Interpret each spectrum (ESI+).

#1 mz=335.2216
261.1850[100] C17H25O2+ (loss of C3H6O2)
163.0756[27] C10H11O2+ (loss of C10H20O2)
317.2112[24] C20H29O3+ (loss of H2O)
165.0913[13] C10H13O2+ (loss of C10H18O2)
135.1170[8] C10H15+
335.2198[7] precursor
175.1120[6] C12H15O+ (loss of C8H16O3)
109.0649[6] C7H9O+
149.0964[6] C10H13O+ (loss of C10H18O3)
107.0856[5] C8H11+
Assignment: Composition C20H31O4+; not identified further. Retention 10.4 min.

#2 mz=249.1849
249.1851[100] precursor
121.1013[70] C9H13+ (loss of C7H12O2)
135.1170[55] C10H15+ (loss of C6H10O2)
93.0701[36] C7H9+ (loss of C9H16O2)
107.0857[31] C8H11+ (loss of C8H14O2)
81.0701[19] C6H9+ (loss of C10H16O2)
213.1641[18] C16H21+ (loss of 2 H2O)
79.0545[17] C6H7+ (loss of C10H18O2)
231.1748[16] C16H23O+ (loss of H2O)
95.0856[15] C7H11+ (loss of C9H14O2)
Assignment: Composition C16H25O2+; not identified further. Retention 10.4 min.

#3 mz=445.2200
385.1994[100] C21H30NaO5+ (loss of C2H4O2)
445.2186[91] precursor
327.1570[14] C18H24NaO4+ (loss of C5H10O3)
311.1615[11] C18H24NaO3+ (loss of C5H10O4)
89.0599[8] C4H9O2+
353.1738[5]
253.1204[5] C15H18NaO2+ (loss of C8H16O5)
387.1781[4] C20H28NaO6+ (loss of C3H6O)
125.0212[3]
Assignment: Ion C23H34NaO7+, likely [M+Na]+ of C23H34O7; structure open. Retention 10.4 min.

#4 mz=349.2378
261.1849[100] C17H25O2+ (loss of C4H8O2)
317.2112[43] C20H29O3+ (loss of CH4O)
163.0756[41] C10H11O2+ (loss of C11H22O2)
135.1169[21] C10H15+
231.1593[18] C12H23O4+ (loss of C9H10)
153.1276[14] C10H17O+ (loss of C11H16O3)
349.2373[11] precursor
175.1119[9] C12H15O+ (loss of C9H18O3)
289.2160[7] C19H29O2+ (loss of C2H4O2)
149.0963[7] C10H13O+
Assignment: Ion C21H33O4+, likely [M+H]+ of C21H32O4; structure open. Retention 10.4 min.

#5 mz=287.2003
255.1749[100] C18H23O+ (loss of CH4O)
213.1278[94] C15H17O+ (loss of C4H10O)
197.1328[60] C15H17+ (loss of C4H10O2)
287.2002[53] precursor
171.1172[48] C13H15+ (loss of C6H12O2)
157.1013[47] C12H13+ (loss of C7H14O2)
195.1171[43]
143.0858[40] C11H11+ (loss of C8H16O2)
107.0857[37] C8H11+ (loss of C11H16O2)
212.1562[36] C16H20+•
Assignment: Composition C19H27O2+; not identified further. Retention 10.5 min.

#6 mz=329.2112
213.1277[100] C15H17O+ (loss of C6H12O2)
189.0912[91] C12H13O2+ (loss of C9H16O)
149.0963[89] C10H13O+ (loss of C11H16O2)
81.0701[84] C6H9+
329.2104[81] precursor
297.1844[80] C20H25O2+ (loss of CH4O)
131.0856[80] C10H11+ (loss of C11H18O3)
105.0700[79] C8H9+
143.0857[79] C11H11+ (loss of C10H18O3)
171.0807[79] C12H11O+ (loss of C9H18O2)
Assignment: Composition C21H29O3+; not identified further. Retention 10.5 min.

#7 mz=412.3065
161.0964[100] C11H13O+
117.0701[56] C9H9+
133.1014[50] C10H13+
91.0544[45] C7H7+
119.0857[42] C9H11+
139.0756[36] C8H11O2+
93.0701[29] C7H9+
105.0700[27] C8H9+
131.0856[23] C10H11+
81.0702[23] C6H9+
Assignment: Composition C23H42NO5+; not identified further. Retention 10.5 min.

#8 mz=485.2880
313.2735[100] C19H37O3+ (loss of C3H9O6P)
95.0857[10]
85.1014[8]
485.2887[8] precursor
453.3352[6]
109.1013[6] C8H13+
81.0701[6]
83.0858[6]
257.2479[4] C16H33O2+
97.1014[4]
Assignment: Tentative: LPG 16:0 (C22H45O9P, [M+H]+). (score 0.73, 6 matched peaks). Retention 10.5 min.

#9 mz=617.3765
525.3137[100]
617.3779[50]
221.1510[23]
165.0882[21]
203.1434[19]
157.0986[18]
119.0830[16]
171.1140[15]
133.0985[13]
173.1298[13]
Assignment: No annotation. Retention 10.5 min.

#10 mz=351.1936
351.1928[100] precursor
171.1170[18] C13H15+ (loss of C8H13NaO3)
197.1327[16] C15H17+ (loss of C6H11NaO3)
255.1745[14] C18H23O+ (loss of C3H5NaO2)
199.1120[13] C14H15O+ (loss of C7H13NaO2)
157.1015[13] C12H13+ (loss of C9H15NaO3)
109.1013[12] C8H13+
242.0917[11] C13H15NaO3+•
213.1642[11] C16H21+ (loss of C5H7NaO3)
121.1013[10] C9H13+
Assignment: Composition C21H28NaO3+; not identified further. This ion alone may not settle the call. Retention 10.6 min.

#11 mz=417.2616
417.2614[100] precursor
273.1460[11] C15H22NaO3+ (loss of C8H16O2)
233.1149[7] C12H18NaO3+ (loss of C11H20O2)
387.2518[2] C22H36NaO4+ (loss of CH2O)
81.0701[2] C6H9+
155.0107[2]
95.0856[1] C7H11+
93.0701[1] C7H9+
327.1942[1] C19H28NaO3+ (loss of C4H10O2)
107.0857[1] C8H11+
Assignment: Ion C23H38NaO5+, likely [M+Na]+ of C23H38O5; structure open. Retention 10.6 min.

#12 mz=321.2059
233.1539[100] C15H21O2+ (loss of C4H8O2)
163.0756[28] C10H11O2+ (loss of C9H18O2)
289.1797[21] C18H25O3+ (loss of CH4O)
125.0962[11] C8H13O+ (loss of C11H16O3)
107.0856[8] C8H11+
203.1280[8] C10H19O4+ (loss of C9H10)
321.2060[7] precursor
135.0806[6] C9H11O+ (loss of C10H18O3)
191.1068[6] C12H15O2+ (loss of C7H14O2)
97.1013[6] C7H13+
Assignment: Ion C19H29O4+, likely [M+H]+ of C19H28O4; structure open. Retention 10.7 min.

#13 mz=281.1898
281.1896[100] precursor
119.0856[83] C9H11+ (loss of C11H14O)
133.1013[61] C10H13+ (loss of C10H12O)
121.1012[50] C9H13+ (loss of C11H12O)
171.1170[49] C13H15+ (loss of C7H10O)
203.1797[48]
105.0700[33] C8H9+ (loss of C12H16O)
143.0857[27] C11H11+ (loss of C9H14O)
263.1794[26] C20H23+ (loss of H2O)
165.0912[25]
Assignment: Composition C20H25O+; not identified further. Retention 10.8 min.

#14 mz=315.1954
315.1953[100] precursor
145.1014[88] C11H13+ (loss of C9H14O3)
83.0857[68] C6H11+
117.0700[63] C9H9+ (loss of C11H18O3)
131.0856[55] C10H11+ (loss of C10H16O3)
107.0856[47] C8H11+
283.2050[46]
133.1013[44] C10H13+ (loss of C10H14O3)
159.1171[43] C12H15+ (loss of C8H12O3)
143.0857[39] C11H11+ (loss of C9H16O3)
Assignment: Composition C20H27O3+; not identified further. Retention 10.8 min.

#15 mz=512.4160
89.0599[100] C4H9O2+
133.0861[86] C6H13O3+
327.2015[52] C14H31O8+ (loss of C12H27N)
177.1125[24] C8H17O4+
312.2610[8]
283.1759[5] C12H27O7+
305.2112[4]
447.3482[4]
107.0857[4] C8H11+
91.0543[4] C7H7+
Assignment: Ion C26H58NO8+, likely [M+NH4]+ of C26H54O8; structure open. Class: Organooxygen compounds. Retention 10.8 min.
Possible structures for C26H54O8 [M+NH4]+ (probability): Dodecylheptaglycol, CCCCCCCCCCCCOCCOCCOCCOCCOCCOCCOCCO, p=30%; CCCCCCCCCCC(C)OCCOCCOCCOCCOCCOCCOCCO (in silico), p=5%; something else, p=65%

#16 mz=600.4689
89.0599[100] C4H9O2+
133.0861[66] C6H13O3+
177.1126[20] C8H17O4+
85.1014[18] C6H13+
583.4438[10] C30H63O10+ (loss of NH3)
117.0911[9] C6H13O2+
87.0441[8] C4H7O2+
101.0600[6] C5H9O2+
257.2482[6] C16H33O2+
447.3488[6]
Assignment: Ion C30H66NO10+, likely [M+NH4]+ of C30H62O10; structure open. Retention 10.9 min.
Possible structures for C30H62O10 [M+NH4]+ (probability): CCCCCCCCCCOCC(C)OCC(C)OCCOCCOCCOCCOCCOCCOCCO, p=51%; Polidocanol, CCCCCCCCCCCCOCCOCCOCCOCCOCCOCCOCCOCCOCCO, p=3%; something else, p=46%

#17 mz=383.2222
149.0964[100] C10H13O+
149.0600[67] C9H9O2+
95.0493[37] C6H7O+
121.1014[29] C9H13+
173.0963[23] C12H13O+
145.1014[20] C11H13+
93.0700[17] C7H9+
159.0807[17] C11H11O+
231.1384[15] C15H19O2+ (loss of C9H12O2)
323.2006[11] C22H27O2+ (loss of C2H4O2)
Assignment: Composition C24H31O4+; not identified further. Retention 10.9 min.

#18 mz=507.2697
507.2680[100] precursor
195.0032[91] C3H9NaO6P+
313.2734[62] C19H37O3+ (loss of C3H8NaO6P)
176.9926[46] C3H7NaO5P+
415.2233[17]
489.2602[10] C22H43NaO8P+ (loss of H2O)
95.0856[7] C7H11+
269.0403[7] C6H15NaO8P+
85.1013[6] C6H13+
83.0859[5] C6H11+
Assignment: Lipid LPG 16:0 (C22H45O9P, [M+Na]+); chains and positions are not fixed. Retention 10.9 min.

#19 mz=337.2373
249.1850[100] C16H25O2+ (loss of C4H8O2)
89.0598[59]
151.0967[36] C6H15O4+ (loss of C14H18)
221.1540[19] C14H21O2+ (loss of C6H12O2)
152.1000[18]
90.0631[16]
320.2863[15]
133.0861[13]
85.1014[10] C6H13+
134.0894[8]
Assignment: Ion C20H33O4+, likely [M+H]+ of C20H32O4; structure open. Retention 10.9 min.

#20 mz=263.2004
263.2007[100] precursor
135.1169[93] C10H15+ (loss of C7H12O2)
121.1013[93] C9H13+ (loss of C8H14O2)
213.1640[45] C16H21+ (loss of CH6O2)
93.0700[45] C7H9+ (loss of C10H18O2)
231.1746[40] C16H23O+ (loss of CH4O)
107.0856[39] C8H11+ (loss of C9H16O2)
147.1170[35] C11H15+ (loss of C6H12O2)
133.1013[30] C10H13+ (loss of C7H14O2)
81.0701[24] C6H9+ (loss of C11H18O2)
Assignment: Composition C17H27O2+; not identified further. Retention 10.9 min.

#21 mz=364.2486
150.0914[100] C9H12NO+
346.2387[96] C21H32NO3+ (loss of H2O)
162.0914[70] C10H12NO+
112.0757[69] C6H10NO+
117.0547[50] C5H9O3+
81.0702[28] C6H9+
105.0702[26] C8H9+
364.2502[15] precursor
165.1282[14] C11H17O+ (loss of C10H17NO3)
135.1172[13] C10H15+
Assignment: Composition C21H34NO4+; not identified further. Retention 11.0 min.

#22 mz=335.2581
303.2316[100] C20H31O2+ (loss of CH4O)
275.2369[18] C19H31O+ (loss of C2H4O2)
163.1120[13] C11H15O+ (loss of C10H20O2)
135.1169[8] C10H15+
147.1170[7] C11H15+ (loss of C10H20O3)
149.0964[6] C10H13O+ (loss of C11H22O2)
175.1484[5] C13H19+ (loss of C8H16O3)
151.1120[4] C10H15O+ (loss of C11H20O2)
335.2585[4] precursor
107.0856[4]
Assignment: Ion C21H35O3+, likely [M+H]+ of C21H34O3; structure open. Retention 11.0 min.

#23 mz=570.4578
89.0599[100] C4H9O2+
133.0861[74] C6H13O3+
90.0551[70]
371.2288[29] C16H35O9+ (loss of C13H29N)
312.2531[25] C18H34NO3+
177.1126[21] C8H17O4+
121.1016[6] C9H13+
107.0858[6] C8H11+
109.1017[5] C8H13+
252.2331[5] C16H30NO+
Assignment: Composition C29H64NO9+; not identified further. Retention 11.0 min.

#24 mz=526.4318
89.0598[100]
133.0861[83]
327.2010[38] C14H31O8+ (loss of C13H29N)
177.1124[22]
121.1015[7] C9H13+
168.9650[7]
93.0703[6] C7H9+
173.1322[5] C13H17+
109.1013[5] C8H13+
111.0808[5] C7H11O+
Assignment: Ion C27H60NO8+, likely [M+NH4]+ of C27H56O8; structure open. Retention 11.1 min.
Possible structures for C27H56O8 [M+NH4]+ (probability): CCCCCCCCCCCCCOCCOCCOCCOCCOCCOCCOCCO, p=19%; CCCCCCCCCCCC(C)OCCOCCOCCOCCOCCOCCOCCO (in silico), p=10%; something else, p=71%

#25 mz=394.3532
195.1229[100] C8H19O5+ (loss of C13H29N)
89.0598[82]
133.0861[45]
177.1121[10]
107.0705[8] C4H11O3+
151.0969[8] C6H15O4+
Assignment: Ion C21H48NO5+, likely [M+NH4]+ of C21H44O5; structure open. Class: Organooxygen compounds. Retention 11.1 min.
Possible structures for C21H44O5 [M+NH4]+ (probability): 2-[2-[2-(2-tridecoxyethoxy)ethoxy]ethoxy]ethanol, CCCCCCCCCCCCCOCCOCCOCCOCCO, p=13%; 2-[2-[2-(2-tridecan-7-yloxyethoxy)ethoxy]ethoxy]ethanol, CCCCCCC(CCCCCC)OCCOCCOCCOCCO, p=6%; CCCCCCCCCCCC(C)OCCOCCOCCOCCO (in silico), p=4%; something else, p=77%

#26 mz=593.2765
593.2768[100] precursor
519.2396[47] C32H31N4O3+ (loss of C3H6O2)
491.2447[24] C31H31N4O2+ (loss of C4H6O3)
447.2180[4] C29H27N4O+ (loss of C6H10O4)
432.2314[4]
473.2340[3]
575.2659[3] C35H35N4O4+ (loss of H2O)
505.2209[2]
460.2260[2]
520.2475[2]
Assignment: Ion C35H37N4O5+, likely [M+H]+ of C35H36N4O5; structure open. Class: Tetrapyrroles and derivatives. Retention 11.1 min.
Possible structures for C35H36N4O5 [M+H]+ (probability): C=CC1=C(C)c2cc3[nH]c(cc4nc(cc5[nH]c(cc1n2)c(C)c5C=C)C(C)=C4C(O)CC(=O)OC)c(CCC(=O)O)c3C, p=30%; C=CC1=C(C)c2cc3[nH]c(cc4nc(cc5[nH]c(cc1n2)c(C)c5C=C)C(C)(O)C41CCC(=O)O1)c(CCC(=O)OC)c3C, p=26%; something else, p=44%

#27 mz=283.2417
283.2420[100] precursor
95.0857[25] C7H11+ (loss of C14H20)
119.0858[20] C9H11+ (loss of C12H20)
133.1015[17] C10H13+ (loss of C11H18)
213.1642[16] C16H21+ (loss of C5H10)
199.1485[15] C15H19+ (loss of C6H12)
185.1328[15] C14H17+ (loss of C7H14)
93.0703[15] C7H9+ (loss of C14H22)
131.0857[15] C10H11+ (loss of C11H20)
145.1014[14] C11H13+ (loss of C10H18)
Assignment: Composition C21H31+; not identified further. Retention 11.1 min.
Possible structures for C21H34O2 [M+H-2H2O]+ (probability): C=CC1CCC2C3C(O)CC4CC(O)CCC4(C)C3CCC12C, p=13%; C=CC1CCC2C3CCC4CC(O)CCC4(C)C3CC(O)C12C, p=7%; something else, p=80%

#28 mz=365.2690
333.2426[100] C21H33O3+ (loss of CH4O)
149.0964[33] C10H13O+
163.1120[13] C11H15O+
121.1013[10] C9H13+
181.1226[9] C11H17O2+ (loss of C11H20O2)
153.1276[5] C10H17O+
93.0700[5] C7H9+
301.2160[5] C20H29O2+ (loss of C2H8O2)
151.1119[5] C10H15O+
107.0856[5] C8H11+
Assignment: Composition C22H37O4+; not identified further. Retention 11.1 min.

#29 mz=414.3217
333.2426[100] C21H33O3+ (loss of C2H11NO2)
149.0964[13] C10H13O+
365.2688[9] C22H37O4+ (loss of CH7NO)
81.0702[6] C6H9+
121.1016[5] C9H13+
163.1121[5] C11H15O+
95.0858[4] C7H11+
181.1224[4]
109.1012[4]
135.1170[4]
Assignment: Ion C23H44NO5+, likely [M+NH4]+ of C23H40O5; structure open. Retention 11.1 min.

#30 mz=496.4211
89.0598[100]
133.0861[68]
283.1750[63] C12H27O7+
177.1124[20]
195.1229[5] C8H19O5+
239.1494[5] C10H23O6+
107.0705[4]
Assignment: Ion C26H58NO7+, likely [M+NH4]+ of C26H54O7; structure open. Retention 11.3 min.
Possible structures for C26H54O7 [M+NH4]+ (probability): 3,6,9,12,15,18-Hexaoxadotriacontan-1-ol, CCCCCCCCCCCCCCOCCOCCOCCOCCOCCOCCO, p=30%; CCCCCCCCCCCCC(C)OCCOCCOCCOCCOCCOCCO (in silico), p=7%; something else, p=63%

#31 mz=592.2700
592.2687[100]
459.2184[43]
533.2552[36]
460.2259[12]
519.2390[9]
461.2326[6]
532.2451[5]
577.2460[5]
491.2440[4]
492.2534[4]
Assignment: No confident match or formula. Retention 11.3 min.

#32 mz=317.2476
317.2477[100] precursor
285.2212[25] C20H29O+ (loss of CH4O)
81.0701[23] C6H9+
121.1012[23] C9H13+ (loss of C12H20O2)
133.1013[22] C10H13+ (loss of C11H20O2)
119.0857[21] C9H11+ (loss of C12H22O2)
161.1328[20] C12H17+ (loss of C9H16O2)
147.1171[20] C11H15+ (loss of C10H18O2)
267.2110[19] C20H27+ (loss of CH6O2)
95.0856[19] C7H11+
Assignment: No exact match. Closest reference: FA 20:5 ethyl ester ([M+H]+ 331.2632), shifted by -14.0157 (-CH2). So [M+H]+ of C21H32O2. Likely change: one CH2 fewer (demethylated form or lower homolog). Retention 11.3 min.

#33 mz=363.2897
331.2634[100] C22H35O2+ (loss of CH4O)
303.2680[20] C21H35O+ (loss of C2H4O2)
191.1435[7] C13H19O+ (loss of C10H20O2)
133.1012[5] C10H13+
363.2903[5] precursor
107.0858[5] C8H11+
135.1169[4] C10H15+
175.1483[4] C13H19+ (loss of C10H20O3)
119.0859[4]
135.0804[4]
Assignment: Composition C23H39O3+; not identified further. Retention 11.3 min.

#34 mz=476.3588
255.2321[100] C16H31O2+
187.0967[41] C9H15O4+
155.0705[13] C8H11O3+
111.0443[8] C6H7O2+
217.1075[7] C10H17O5+
115.0756[5] C6H11O2+
281.2477[5] C18H33O2+ (loss of C7H17NO5)
129.0548[4] C6H9O3+
161.0813[3]
95.0857[3]
Assignment: Formula only (level 4): ion C25H50NO7+; adduct uncertain. Retention 11.4 min.

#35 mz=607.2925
607.2927[100] precursor
533.2553[40] C33H33N4O3+ (loss of C3H6O2)
505.2605[19] C32H33N4O2+ (loss of C4H6O3)
447.2183[7]
473.2338[5]
432.2319[3] C31H30NO+ (loss of C5H9N3O4)
589.2825[3] C36H37N4O4+ (loss of H2O)
431.2248[2]
519.2391[2] C32H31N4O3+ (loss of C4H8O2)
460.2268[1]
Assignment: Ion C36H39N4O5+, likely [M+H]+ of C36H38N4O5; structure open. Retention 11.4 min.
Possible structures for C36H38N4O5 [M+H]+ (probability): C=Cc1c(C)c2cc3[nH]c(c(C)c3C=C)c(=O)c3nc(cc4[nH]c(cc1[nH]2)c(C)c4CCC(=O)OC)C(CCC(=O)OC)=C3C, p=7%; C=Cc1c(C)c2cc3nc(cc4[nH]c(cc5nc(cc1[nH]2)C1(C)OC51C=C)c(C)c4CCC(=O)OC)C(CCC(=O)OC)=C3C, p=6%; C=Cc1c(C)c2cc3nc(cc4[nH]c(cc5nc(cc1[nH]2)C(C)=C5CC)c(C)c4C(=O)CC(=O)OC)C(CCC(=O)OC)=C3C (in silico), p=3%; something else, p=84%

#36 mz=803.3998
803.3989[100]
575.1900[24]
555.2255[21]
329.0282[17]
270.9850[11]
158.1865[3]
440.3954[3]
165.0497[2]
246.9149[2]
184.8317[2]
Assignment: Unknown. Retention 11.6 min.

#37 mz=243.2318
243.2321[100] precursor
103.0755[33] C5H11O2+ (loss of C10H20)
117.0912[17] C6H13O2+ (loss of C9H18)
131.1066[9] C7H15O2+ (loss of C8H16)
85.1014[7] C6H13+ (loss of C9H18O2)
97.1013[6] C7H13+ (loss of C8H18O2)
81.0698[5] C6H9+ (loss of C9H22O2)
83.0857[4] C6H11+ (loss of C9H20O2)
89.0598[3]
121.1009[3] C9H13+ (loss of C6H18O2)
Assignment: Composition C15H31O2+; not identified further. Retention 11.6 min.

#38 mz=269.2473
219.2112[100] C16H27+ (loss of CH6O2)
135.1172[70] C10H15+ (loss of C7H18O2)
237.2218[59] C16H29O+ (loss of CH4O)
121.1015[55] C9H13+ (loss of C8H20O2)
97.1012[51] C7H13+ (loss of C10H20O2)
83.0857[50] C6H11+ (loss of C11H22O2)
81.0700[50] C6H9+ (loss of C11H24O2)
93.0702[48] C7H9+ (loss of C10H24O2)
149.1329[43]
95.0857[42] C7H11+ (loss of C10H22O2)
Assignment: Composition C17H33O2+; not identified further. Retention 11.7 min.
Possible structures for C17H34O3 [M+H-H2O]+ (probability): methyl 7-hydroxyhexadecanoate, CCCCCCCCCC(O)CCCCCC(=O)OC, p=7%; methyl 10-hydroxyhexadecanoate, CCCCCCC(O)CCCCCCCCC(=O)OC, p=7%; methyl 8-hydroxyhexadecanoate, CCCCCCCCC(O)CCCCCCC(=O)OC, p=6%; methyl 6-hydroxyhexadecanoate, CCCCCCCCCCC(O)CCCCC(=O)OC, p=5%; methyl 9-hydroxyhexadecanoate, CCCCCCCC(O)CCCCCCCC(=O)OC, p=3%; something else, p=72%

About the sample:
Organism: Pseudo-nitzschia hasleana
Mass spectrometer: Q-Exactive
Material: culture dissolved organic matter
Extract: unfiltered
Dataset: Pseudonitzschia Metabolomes
